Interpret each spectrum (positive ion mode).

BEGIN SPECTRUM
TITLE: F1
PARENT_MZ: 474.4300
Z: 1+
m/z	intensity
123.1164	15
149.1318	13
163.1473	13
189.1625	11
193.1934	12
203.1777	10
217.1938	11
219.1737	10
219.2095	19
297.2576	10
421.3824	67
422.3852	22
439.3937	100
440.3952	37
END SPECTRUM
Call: C31H56NO2+; most likely C31H52O2 as [M+NH4]+. No structure assigned. RT = 924 s.
Fragment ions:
- 439.3937: C31H51O+ loss of H2O + NH3
- 421.3824: C31H49+ loss of 2 H2O + NH3
- 219.2095: C16H27+
- 219.1737: C15H23O+
- 217.1938: C16H25+
- 203.1777: C15H23+
- 193.1934: C14H25+
- 189.1625: C14H21+
- 163.1473: C12H19+
- 149.1318: C11H17+
- 123.1164: C9H15+

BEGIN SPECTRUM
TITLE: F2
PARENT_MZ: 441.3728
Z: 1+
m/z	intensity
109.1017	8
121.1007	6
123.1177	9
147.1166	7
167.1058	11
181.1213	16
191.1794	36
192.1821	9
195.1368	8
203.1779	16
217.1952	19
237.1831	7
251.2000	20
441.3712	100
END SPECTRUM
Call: Ion formula C30H49O2+; adduct and structure open. RT = 897 s.
Fragment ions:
- 441.3712: C30H49O2+ precursor
- 251.2000: C16H27O2+
- 237.1831: C15H25O2+
- 217.1952: C16H25+
- 203.1779: C15H23+
- 195.1368: C12H19O2+
- 191.1794: C14H23+
- 181.1213: C11H17O2+
- 167.1058: C10H15O2+
- 147.1166: C11H15+
- 123.1177: C9H15+
- 121.1007: C9H13+
- 109.1017: C8H13+

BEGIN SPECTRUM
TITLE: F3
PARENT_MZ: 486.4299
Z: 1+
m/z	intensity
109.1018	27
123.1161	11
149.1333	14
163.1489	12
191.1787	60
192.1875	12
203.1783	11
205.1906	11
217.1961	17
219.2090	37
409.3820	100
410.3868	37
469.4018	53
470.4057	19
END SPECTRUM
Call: C32H56NO2+; most likely C32H52O2 as [M+NH4]+. No structure assigned. RT = 903 s.
Possible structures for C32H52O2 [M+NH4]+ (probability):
- 0.19 lupeol acetate, C=C(C)C1CCC2(C)CCC3(C)C(CCC4C5(C)CCC(OC(C)=O)C(C)(C)C5CCC43C)C12
- 0.12 taraxasterol acetate, C=C1CCC2(C)CCC3(C)C(CCC4C5(C)CCC(OC(C)=O)C(C)(C)C5CCC43C)C2C1C
- 0.09 Germanicol acetate, CC(=O)OC1CCC2(C)C(CCC3(C)C2CCC2C4=CC(C)(C)CCC4(C)CCC23C)C1(C)C
- 0.60 something else
Fragment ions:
- 469.4018: C32H53O2+ loss of NH3
- 409.3820: C30H49+ loss of C2H7NO2
- 219.2090: C16H27+
- 217.1961: C16H25+
- 203.1783: C15H23+
- 191.1787: C14H23+
- 163.1489: C12H19+
- 149.1333: C11H17+
- 123.1161: C9H15+
- 109.1018: C8H13+

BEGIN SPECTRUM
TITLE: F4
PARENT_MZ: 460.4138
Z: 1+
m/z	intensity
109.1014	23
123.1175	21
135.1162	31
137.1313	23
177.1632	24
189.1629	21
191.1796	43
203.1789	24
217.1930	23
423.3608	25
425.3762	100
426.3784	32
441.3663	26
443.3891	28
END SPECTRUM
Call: C30H54NO2+; most likely C30H50O2 as [M+NH4]+. No structure assigned. RT = 844 s.
Fragment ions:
- 443.3891: C30H51O2+ loss of NH3
- 425.3762: C30H49O+ loss of H2O + NH3
- 217.1930: C16H25+
- 203.1789: C15H23+
- 191.1796: C14H23+
- 189.1629: C14H21+
- 177.1632: C13H21+
- 137.1313: C10H17+
- 135.1162: C10H15+
- 123.1175: C9H15+
- 109.1014: C8H13+

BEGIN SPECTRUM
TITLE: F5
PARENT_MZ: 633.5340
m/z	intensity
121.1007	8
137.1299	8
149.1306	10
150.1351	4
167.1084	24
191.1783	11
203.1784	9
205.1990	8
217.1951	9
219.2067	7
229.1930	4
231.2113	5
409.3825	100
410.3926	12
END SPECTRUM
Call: No annotation. RT = 916 s

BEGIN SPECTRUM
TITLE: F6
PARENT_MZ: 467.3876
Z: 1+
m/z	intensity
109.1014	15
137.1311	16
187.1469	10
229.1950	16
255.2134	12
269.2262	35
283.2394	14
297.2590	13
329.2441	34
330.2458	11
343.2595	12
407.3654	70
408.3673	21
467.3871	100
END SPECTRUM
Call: Ion formula C32H51O2+; adduct and structure open. RT = 909 s.
Fragment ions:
- 467.3871: C32H51O2+ precursor
- 407.3654: C30H47+ loss of C2H4O2
- 343.2595: C23H35O2+
- 329.2441: C22H33O2+
- 297.2590: C22H33+
- 283.2394: C21H31+
- 269.2262: C20H29+
- 229.1950: C17H25+
- 187.1469: C14H19+
- 137.1311: C10H17+
- 109.1014: C8H13+

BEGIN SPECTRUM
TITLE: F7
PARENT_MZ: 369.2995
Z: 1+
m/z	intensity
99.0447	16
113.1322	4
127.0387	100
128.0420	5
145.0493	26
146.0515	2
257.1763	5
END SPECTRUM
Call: C22H41O4+; most likely C22H40O4 as [M+H]+. No structure assigned. RT = 863 s.
Fragment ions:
- 257.1763: C14H25O4+
- 145.0493: C6H9O4+
- 127.0387: C6H7O3+
- 99.0447: C5H7O2+

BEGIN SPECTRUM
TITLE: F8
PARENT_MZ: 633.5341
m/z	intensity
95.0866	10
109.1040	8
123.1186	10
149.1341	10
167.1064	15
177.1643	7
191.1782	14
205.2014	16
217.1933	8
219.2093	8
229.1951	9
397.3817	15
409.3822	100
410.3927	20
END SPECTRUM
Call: No confident match or formula. RT = 919 s

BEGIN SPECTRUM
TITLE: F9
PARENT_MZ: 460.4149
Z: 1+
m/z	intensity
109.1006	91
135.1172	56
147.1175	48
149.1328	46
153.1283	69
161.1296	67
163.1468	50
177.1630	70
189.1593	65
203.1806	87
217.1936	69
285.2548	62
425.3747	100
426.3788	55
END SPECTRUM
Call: C30H54NO2+; most likely C30H50O2 as [M+NH4]+. No structure assigned. RT = 861 s.
Fragment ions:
- 425.3747: C30H49O+ loss of H2O + NH3
- 285.2548: C21H33+
- 217.1936: C16H25+
- 203.1806: C15H23+
- 177.1630: C13H21+
- 163.1468: C12H19+
- 153.1283: C10H17O+
- 149.1328: C11H17+
- 147.1175: C11H15+
- 135.1172: C10H15+
- 109.1006: C8H13+

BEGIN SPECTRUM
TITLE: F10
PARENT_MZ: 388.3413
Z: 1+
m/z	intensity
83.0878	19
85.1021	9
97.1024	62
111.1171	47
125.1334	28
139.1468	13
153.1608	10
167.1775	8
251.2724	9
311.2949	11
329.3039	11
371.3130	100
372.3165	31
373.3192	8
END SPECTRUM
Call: C22H46NO4+; most likely C22H42O4 as [M+NH4]+. No structure assigned. RT = 852 s.
Fragment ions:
- 371.3130: C22H43O4+ loss of NH3
- 329.3039: C20H41O3+ loss of C2H5NO
- 311.2949: C20H39O2+ loss of C2H7NO2
- 251.2724: C18H35+
- 167.1775: C12H23+
- 139.1468: C10H19+
- 125.1334: C9H17+
- 111.1171: C8H15+
- 97.1024: C7H13+
- 85.1021: C6H13+

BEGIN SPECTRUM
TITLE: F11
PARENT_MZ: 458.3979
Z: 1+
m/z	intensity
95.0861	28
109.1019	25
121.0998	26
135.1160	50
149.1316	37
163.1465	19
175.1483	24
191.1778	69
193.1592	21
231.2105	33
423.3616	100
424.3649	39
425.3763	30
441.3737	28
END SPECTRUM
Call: C30H52NO2+; most likely C30H48O2 as [M+NH4]+. No structure assigned. Class: Prenol lipids. RT = 882 s.
Fragment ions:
- 441.3737: C30H49O2+ loss of NH3
- 423.3616: C30H47O+ loss of H2O + NH3
- 231.2105: C17H27+
- 193.1592: C13H21O+
- 191.1778: C14H23+
- 175.1483: C13H19+
- 163.1465: C12H19+
- 149.1316: C11H17+
- 135.1160: C10H15+
- 121.0998: C9H13+
- 109.1019: C8H13+
- 95.0861: C7H11+

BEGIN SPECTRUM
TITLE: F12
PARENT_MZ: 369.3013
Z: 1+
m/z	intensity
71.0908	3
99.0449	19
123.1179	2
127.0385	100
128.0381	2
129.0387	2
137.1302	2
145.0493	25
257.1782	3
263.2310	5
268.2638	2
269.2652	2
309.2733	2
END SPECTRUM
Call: C22H41O4+; most likely C22H40O4 as [M+H]+. No structure assigned. RT = 866 s.
Fragment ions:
- 145.0493: C6H9O4+
- 127.0385: C6H7O3+
- 99.0449: C5H7O2+

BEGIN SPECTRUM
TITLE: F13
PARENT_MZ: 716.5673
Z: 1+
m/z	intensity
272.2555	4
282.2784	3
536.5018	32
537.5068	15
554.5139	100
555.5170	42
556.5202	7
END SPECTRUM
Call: [M+H-H2O]+ of HexCer 34:0;O4, C40H79NO10. RT = 907 s.
Fragment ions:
- 554.5139: C34H68NO4+
- 536.5018: C34H66NO3+

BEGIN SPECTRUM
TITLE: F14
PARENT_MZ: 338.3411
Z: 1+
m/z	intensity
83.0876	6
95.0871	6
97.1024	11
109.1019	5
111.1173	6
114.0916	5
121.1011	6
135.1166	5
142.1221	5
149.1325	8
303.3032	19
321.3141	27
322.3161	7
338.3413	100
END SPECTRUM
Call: Ion formula C22H44NO+; adduct and structure open. RT = 842 s.
Fragment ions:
- 338.3413: C22H44NO+ precursor
- 321.3141: C22H41O+ loss of NH3
- 303.3032: C22H39+ loss of H2O + NH3
- 149.1325: C11H17+
- 142.1221: C8H16NO+
- 135.1166: C10H15+
- 121.1011: C9H13+
- 114.0916: C6H12NO+
- 111.1173: C8H15+
- 109.1019: C8H13+
- 97.1024: C7H13+
- 95.0871: C7H11+

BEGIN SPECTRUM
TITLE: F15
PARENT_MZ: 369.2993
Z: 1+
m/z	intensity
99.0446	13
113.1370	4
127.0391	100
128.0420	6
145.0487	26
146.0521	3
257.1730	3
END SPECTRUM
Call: C22H41O4+; most likely C22H40O4 as [M+H]+. No structure assigned. RT = 865 s.
Fragment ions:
- 145.0487: C6H9O4+
- 127.0391: C6H7O3+
- 99.0446: C5H7O2+

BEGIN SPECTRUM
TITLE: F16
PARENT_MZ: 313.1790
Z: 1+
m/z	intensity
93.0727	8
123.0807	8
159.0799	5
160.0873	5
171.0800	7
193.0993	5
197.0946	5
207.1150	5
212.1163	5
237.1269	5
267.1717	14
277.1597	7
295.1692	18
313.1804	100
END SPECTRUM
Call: Ion formula C20H25O3+; adduct and structure open. RT = 911 s.
Fragment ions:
- 313.1804: C20H25O3+ precursor
- 295.1692: C20H23O2+ loss of H2O
- 277.1597: C20H21O+ loss of 2 H2O
- 267.1717: C19H23O+ loss of CH2O2
- 237.1269: C17H17O+ loss of C3H8O2
- 207.1150: C16H15+
- 197.0946: C14H13O+
- 193.0993: C15H13+
- 171.0800: C12H11O+
- 159.0799: C11H11O+
- 123.0807: C8H11O+

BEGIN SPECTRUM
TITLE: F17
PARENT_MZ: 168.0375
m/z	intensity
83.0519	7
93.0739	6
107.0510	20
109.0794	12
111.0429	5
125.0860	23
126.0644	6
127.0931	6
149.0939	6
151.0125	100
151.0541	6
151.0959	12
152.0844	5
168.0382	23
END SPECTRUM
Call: Unknown. RT = 915 s

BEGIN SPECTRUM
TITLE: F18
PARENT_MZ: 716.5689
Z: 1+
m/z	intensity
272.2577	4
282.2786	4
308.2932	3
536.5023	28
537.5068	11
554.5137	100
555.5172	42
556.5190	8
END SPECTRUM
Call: [M+H-H2O]+ of HexCer 34:0;O4, C40H79NO10. RT = 905 s.
Fragment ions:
- 554.5137: C34H68NO4+
- 536.5023: C34H66NO3+
- 282.2786: C18H36NO+
- 272.2577: C16H34NO2+

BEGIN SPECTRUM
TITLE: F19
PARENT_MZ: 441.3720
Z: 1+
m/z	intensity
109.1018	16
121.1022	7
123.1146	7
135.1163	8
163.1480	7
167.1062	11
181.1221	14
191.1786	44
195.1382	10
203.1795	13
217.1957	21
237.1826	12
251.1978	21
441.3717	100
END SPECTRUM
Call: Ion formula C30H49O2+; adduct and structure open. RT = 896 s.
Fragment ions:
- 441.3717: C30H49O2+ precursor
- 251.1978: C16H27O2+
- 237.1826: C15H25O2+
- 217.1957: C16H25+
- 203.1795: C15H23+
- 195.1382: C12H19O2+
- 191.1786: C14H23+
- 181.1221: C11H17O2+
- 167.1062: C10H15O2+
- 163.1480: C12H19+
- 135.1163: C10H15+
- 121.1022: C9H13+
- 109.1018: C8H13+

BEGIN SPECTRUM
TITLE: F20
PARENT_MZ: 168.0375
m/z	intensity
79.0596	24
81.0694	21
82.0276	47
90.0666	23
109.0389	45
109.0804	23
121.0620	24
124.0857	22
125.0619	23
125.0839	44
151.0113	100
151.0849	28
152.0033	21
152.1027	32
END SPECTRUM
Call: No confident match or formula. RT = 900 s

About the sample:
Mass spectrometer: Maxis II q-TOF
Preparation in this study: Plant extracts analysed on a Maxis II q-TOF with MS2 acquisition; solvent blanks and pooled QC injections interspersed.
Run type: pooled QC
Title: Various plant parts
